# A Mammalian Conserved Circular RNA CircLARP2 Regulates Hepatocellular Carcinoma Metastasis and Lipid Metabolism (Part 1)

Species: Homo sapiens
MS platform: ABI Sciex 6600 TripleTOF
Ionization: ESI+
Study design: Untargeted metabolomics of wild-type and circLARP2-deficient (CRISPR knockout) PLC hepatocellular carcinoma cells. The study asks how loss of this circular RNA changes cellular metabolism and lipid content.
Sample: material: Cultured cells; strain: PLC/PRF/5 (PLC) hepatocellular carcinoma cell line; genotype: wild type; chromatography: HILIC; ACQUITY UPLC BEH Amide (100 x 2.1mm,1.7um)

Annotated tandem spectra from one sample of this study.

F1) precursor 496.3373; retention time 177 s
mz[86.092] = 33
mz[104.107] = 239 = C5H14NO+
mz[184.074] = 1000
mz[478.332] = 94 = C24H49NO6P+
mz[496.342] = 203 = precursor
Interpretation: Lipid: LPC 16:0 (C24H50NO7P, [M+H]+). The spectrum gives chain length, not branching or attachment site.

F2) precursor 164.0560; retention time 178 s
mz[65.015] = 34
mz[67.033] = 52
mz[68.021] = 52
mz[69.046] = 86
mz[92.023] = 400 = C4H2N3+
mz[94.041] = 227
mz[96.057] = 109 = C4H6N3+
mz[119.035] = 1000 = C5H3N4+
mz[119.063] = 34
mz[121.049] = 455 = C5H5N4+
mz[122.039] = 69
mz[147.035] = 180
mz[164.056] = 173 = precursor
Interpretation: Level 3: C6H5N5O | [M+H]+ | Pterin or isomer | N=c1nc(O)c2nccnc2[nH]1

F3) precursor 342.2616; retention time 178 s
mz[55.052] = 38
mz[60.082] = 115 = C3H10N+
mz[73.034] = 38
mz[81.066] = 38
mz[85.029] = 1000 = C4H5O2+
mz[88.059] = 38
mz[95.084] = 38
mz[97.059] = 77
mz[121.105] = 38
mz[163.136] = 38
mz[163.150] = 77
mz[184.072] = 38
mz[283.189] = 77 = C16H27O4+
Interpretation: Fragments are those of a acylcarnitine. Mass fits CAR 12:1, C19H35NO4, as [M+H]+.

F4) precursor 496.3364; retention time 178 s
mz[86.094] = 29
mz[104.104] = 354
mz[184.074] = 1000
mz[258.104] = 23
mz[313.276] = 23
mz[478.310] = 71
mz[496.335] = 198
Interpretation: Lipid LPC 16:0 (C24H51NO7P, [M]+), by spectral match.

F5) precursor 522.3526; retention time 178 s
mz[86.099] = 20
mz[104.107] = 160 = C5H14NO+
mz[184.072] = 1000 = C5H15NO4P+
mz[504.350] = 45
mz[522.351] = 127 = precursor
Interpretation: LPC 18:1, C26H52NO7P, [M+H]+; lysophosphatidylcholine by its class-specific fragments.

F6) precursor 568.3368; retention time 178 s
mz[86.096] = 39
mz[104.107] = 237 = C5H14NO+
mz[184.072] = 1000 = C5H15NO4P+
mz[550.323] = 74 = C30H49NO6P+
mz[568.339] = 220 = precursor
Interpretation: LPC 22:6, C30H50NO7P, [M+H]+; lysophosphatidylcholine by its class-specific fragments. Double-bond position and branching are not determined.

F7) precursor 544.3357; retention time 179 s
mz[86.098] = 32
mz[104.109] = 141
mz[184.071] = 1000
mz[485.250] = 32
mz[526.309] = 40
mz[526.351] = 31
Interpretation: The ion is C26H52NNaO7P+. Another ion of the same compound would help confirm this.

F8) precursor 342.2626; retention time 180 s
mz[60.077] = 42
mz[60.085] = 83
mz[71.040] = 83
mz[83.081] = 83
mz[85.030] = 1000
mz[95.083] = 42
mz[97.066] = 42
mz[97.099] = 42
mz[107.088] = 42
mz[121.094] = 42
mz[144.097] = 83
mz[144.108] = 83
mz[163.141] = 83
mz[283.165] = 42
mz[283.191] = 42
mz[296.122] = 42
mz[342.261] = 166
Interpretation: No confident match or formula.

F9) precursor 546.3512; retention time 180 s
mz[86.099] = 110
mz[104.106] = 318 = C5H14NO+
mz[124.994] = 22
mz[184.072] = 1000 = C5H15NO4P+
mz[185.079] = 66
mz[186.076] = 22
mz[250.243] = 44
mz[258.095] = 22
mz[262.254] = 88 = C18H32N+
mz[262.270] = 44
mz[280.241] = 22
mz[280.262] = 22
mz[363.289] = 22
mz[508.309] = 22
mz[528.349] = 110 = C28H51NO6P+
mz[544.629] = 22
mz[546.345] = 336
Interpretation: Level 3: LPC 20:3 | C28H52NO7P | [M+H]+. The chain is known only by its carbons and double bonds.

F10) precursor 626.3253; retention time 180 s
mz[95.080] = 60
mz[104.110] = 120
mz[119.081] = 60 = C4H11N2O2+
mz[135.114] = 60 = C5H15N2O2+
mz[166.056] = 60
mz[184.071] = 180 = C7H10N3O3+
mz[264.274] = 60
mz[266.073] = 60
mz[266.098] = 60
mz[269.224] = 60 = C20H29+
mz[284.991] = 60
mz[288.036] = 180
mz[288.053] = 180
mz[339.291] = 180 = C21H39O3+
mz[340.291] = 120
mz[340.298] = 60 = C24H38N+
mz[344.070] = 300
mz[360.968] = 60
mz[361.093] = 240 = C15H21O8S+
mz[361.109] = 120 = C11H25N2O7S2+
mz[362.076] = 1000 = C8H20N5O7S2+
mz[502.497] = 60
mz[626.318] = 887 = precursor
Interpretation: C26H52N5O8S2+; most likely C13H24N2O4S as [2M+NH4]+. No structure assigned. Another ion of the same compound would help confirm this.

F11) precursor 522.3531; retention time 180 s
mz[104.107] = 69 = C5H14NO+
mz[184.074] = 1000
mz[504.347] = 25
mz[522.351] = 76 = precursor
Interpretation: The ion is C26H53NO7P+.

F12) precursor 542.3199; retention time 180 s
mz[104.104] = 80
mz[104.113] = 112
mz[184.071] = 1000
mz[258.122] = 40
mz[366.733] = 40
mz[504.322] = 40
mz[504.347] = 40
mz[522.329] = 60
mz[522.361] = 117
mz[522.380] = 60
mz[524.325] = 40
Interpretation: The ion is C26H50NNaO7P+. Another ion of the same compound would help confirm this.

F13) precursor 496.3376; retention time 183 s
mz[86.095] = 28
mz[104.106] = 173 = C5H14NO+
mz[184.072] = 1000 = C5H15NO4P+
mz[478.322] = 47
mz[496.332] = 82
Interpretation: Lipid: LPC 16:0 (C24H50NO7P, [M+H]+). The spectrum gives chain length, not branching or attachment site.

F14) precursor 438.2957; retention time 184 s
mz[44.049] = 110 = C2H6N+
mz[83.087] = 28
mz[84.075] = 55
mz[89.059] = 28
mz[98.979] = 28
mz[104.104] = 55
mz[133.079] = 55
mz[142.026] = 28
mz[155.002] = 55
mz[184.067] = 28
mz[239.140] = 28
mz[239.156] = 28
mz[240.102] = 28
mz[266.286] = 1000 = C18H36N+
mz[284.292] = 371 = C18H38NO+
mz[284.325] = 28
mz[329.110] = 28
mz[364.248] = 110
mz[364.264] = 55
mz[420.244] = 28
mz[420.275] = 137
mz[420.296] = 167
mz[420.327] = 28
Interpretation: The ion is C21H45NO6P+.

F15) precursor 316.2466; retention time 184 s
mz[57.036] = 57
mz[58.062] = 114
mz[60.081] = 57 = C3H10N+
mz[84.081] = 57 = C5H10N+
mz[85.029] = 1000 = C4H5O2+
mz[114.052] = 57
mz[155.140] = 57
mz[299.113] = 57
Interpretation: Lipid CAR 10:0 (C17H33NO4, [M+H]+), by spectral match.

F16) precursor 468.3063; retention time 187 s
mz[86.095] = 25
mz[104.109] = 92
mz[184.072] = 1000 = C5H15NO4P+
mz[450.302] = 42
Interpretation: The ion is C22H47NO7P+.

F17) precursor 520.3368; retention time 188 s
mz[60.078] = 20
mz[86.096] = 51 = C5H12N+
mz[104.110] = 716
mz[184.074] = 1000
mz[258.122] = 20
mz[264.260] = 40
mz[284.100] = 30
mz[337.272] = 30 = C21H37O3+
mz[443.236] = 20
mz[502.333] = 199 = C26H49NO6P+
mz[510.387] = 20
mz[520.343] = 602 = precursor
Interpretation: C26H50NO7P, seen as [M+H]+: LPC 18:2. Double-bond position and branching are not determined.

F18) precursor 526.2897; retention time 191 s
mz[44.050] = 1000 = C2H6N+
mz[62.059] = 116 = C2H8NO+
mz[67.056] = 58
mz[79.054] = 29
mz[81.067] = 29
mz[83.090] = 29
mz[89.056] = 29
mz[91.048] = 29
mz[93.067] = 87
mz[93.075] = 58
mz[119.080] = 58
mz[131.088] = 87
mz[142.019] = 58
mz[145.100] = 58 = C11H13+
mz[155.016] = 58
mz[161.126] = 58
mz[173.016] = 58
mz[173.125] = 58
mz[173.140] = 58
mz[198.045] = 58
mz[198.051] = 58 = C5H13NO5P+
mz[213.167] = 87
mz[311.237] = 87 = C22H31O+
mz[354.276] = 116
mz[385.274] = 580 = C25H37O3+
mz[465.237] = 58 = C25H38O6P+
mz[508.281] = 58 = C27H43NO6P+
mz[526.286] = 58 = precursor
Interpretation: lysophosphatidylethanolamine; LPE 22:6; C27H44NO7P; [M+H]+.

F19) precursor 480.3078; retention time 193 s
mz[44.049] = 186 = C2H6N+
mz[62.062] = 89
mz[104.107] = 53 = C5H14NO+
mz[109.102] = 35
mz[155.009] = 71 = C3H8O5P+
mz[184.070] = 53
mz[198.049] = 35
mz[216.061] = 35
mz[247.253] = 35
mz[265.250] = 35
mz[308.286] = 53
mz[339.288] = 1000 = C21H39O3+
Interpretation: The ion is C23H47NO7P+.

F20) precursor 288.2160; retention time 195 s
mz[55.055] = 146 = C4H7+
mz[60.080] = 292 = C3H10N+
mz[84.041] = 146
mz[85.028] = 1000 = C4H5O2+
mz[125.047] = 146
mz[127.106] = 292
mz[127.113] = 146 = C8H15O+
mz[141.096] = 146
mz[146.055] = 146
mz[147.045] = 146
mz[185.075] = 146
mz[214.091] = 292
Interpretation: The ion is C15H30NO4+.

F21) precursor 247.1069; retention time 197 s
mz[77.037] = 27
mz[91.055] = 55
mz[115.055] = 82
mz[117.061] = 55
mz[118.064] = 197 = C8H8N+
mz[124.089] = 55
mz[130.062] = 278
mz[132.078] = 316
mz[136.059] = 109
mz[142.066] = 109 = C10H8N+
mz[143.063] = 27
mz[144.066] = 55
mz[144.081] = 211 = C10H10N+
mz[146.058] = 695
mz[148.031] = 27
mz[156.081] = 27 = C11H10N+
mz[158.082] = 109 = C7H12NO3+
mz[159.091] = 1000 = C10H11N2+ tryptophan immonium
mz[160.083] = 55
mz[169.059] = 27
mz[169.081] = 55
mz[170.060] = 288 = C11H8NO+
mz[176.066] = 27
mz[183.082] = 27
mz[184.067] = 27
mz[187.082] = 27
mz[188.069] = 588 = C11H10NO2+
mz[201.110] = 55
Interpretation: Level 2: N-Acetyltryptophan | C13H14N2O3 | [M+H]+ | CC(=O)NC(Cc1c[nH]c2ccccc12)C(=O)O

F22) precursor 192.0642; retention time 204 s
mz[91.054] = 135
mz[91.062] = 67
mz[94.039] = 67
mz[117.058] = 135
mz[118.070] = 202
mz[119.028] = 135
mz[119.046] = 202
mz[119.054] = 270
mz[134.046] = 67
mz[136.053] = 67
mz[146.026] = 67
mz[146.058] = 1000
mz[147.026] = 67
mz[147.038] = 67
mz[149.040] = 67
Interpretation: No confident match or formula.
